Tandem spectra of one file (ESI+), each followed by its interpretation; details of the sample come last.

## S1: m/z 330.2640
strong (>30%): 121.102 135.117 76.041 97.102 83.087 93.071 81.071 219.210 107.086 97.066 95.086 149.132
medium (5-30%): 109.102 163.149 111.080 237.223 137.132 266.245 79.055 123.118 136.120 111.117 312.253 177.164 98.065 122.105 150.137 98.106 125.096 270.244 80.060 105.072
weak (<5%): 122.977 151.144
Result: The ion is C18H36NO4+. Estimated probability 1.00. RT 6.8 min.
Peak assignments: 312.253 C18H34NO3+ (H2O lost); 270.244 C16H32NO2+ (C2H4O2 lost); 237.223 C16H29O+ (C2H7NO3 lost); 177.164 C13H21+; 163.149 C12H19+; 135.117 C10H15+; 125.096 C8H13O+; 123.118 C9H15+; 121.102 C9H13+; 111.117 C8H15+; 111.080 C7H11O+; 109.102 C8H13+; 107.086 C8H11+; 97.102 C7H13+; 97.066 C6H9O+; 95.086 C7H11+; 83.087 C6H11+; 81.071 C6H9+; 79.055 C6H7+

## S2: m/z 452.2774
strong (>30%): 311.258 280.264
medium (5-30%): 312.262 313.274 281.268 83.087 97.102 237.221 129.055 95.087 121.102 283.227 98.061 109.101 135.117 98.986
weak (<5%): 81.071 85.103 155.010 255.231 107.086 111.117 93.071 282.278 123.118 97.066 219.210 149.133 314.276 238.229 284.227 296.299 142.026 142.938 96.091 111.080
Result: lysophosphatidylethanolamine; LPE 16:1; C21H42NO7P; [M+H]+. RT 6.4 min.
Peak assignments: 313.274 C19H37O3+; 311.258 C19H35O3+; 283.227 C17H31O3+; 280.264 C18H34NO+; 135.117 C10H15+; 129.055 C6H9O3+; 121.102 C9H13+; 109.101 C8H13+; 98.061 C5H8NO+; 97.102 C7H13+; 95.087 C7H11+; 81.071 C6H9+

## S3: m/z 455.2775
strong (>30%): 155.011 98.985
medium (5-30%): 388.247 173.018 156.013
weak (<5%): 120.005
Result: Likely formula C21H43O8P ([M+H]+, ion C21H44O8P+). Likely class: Glycerophospholipids. Estimated probability 0.93. RT 7.1 min.
Peak assignments: 155.011 C3H8O5P+; 98.985 H4O4P+

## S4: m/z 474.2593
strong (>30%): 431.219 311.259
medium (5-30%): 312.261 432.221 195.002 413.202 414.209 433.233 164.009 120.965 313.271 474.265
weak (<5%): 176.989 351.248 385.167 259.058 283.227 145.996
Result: Lipid LPE 16:1 (C21H42NO7P, [M+Na]+); chains and positions are not fixed. This ion alone may not settle the call. Estimated probability 0.91. RT 6.4 min.
Peak assignments: 474.265 C21H42NNaO7P+ precursor; 433.233 C19H39NaO7P+ (C2H3N lost); 431.219 C19H37NaO7P+ (C2H5N lost); 311.259 C19H35O3+; 164.009 C2H8NNaO4P+

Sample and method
Source: Kyphosus sandwicensis
MS platform: maXis
Preparation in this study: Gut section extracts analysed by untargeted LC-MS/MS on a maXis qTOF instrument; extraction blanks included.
Sample: setting: farmed; treatment: mixed Sargassum and Gracilaria diet; material: hindgut
Study: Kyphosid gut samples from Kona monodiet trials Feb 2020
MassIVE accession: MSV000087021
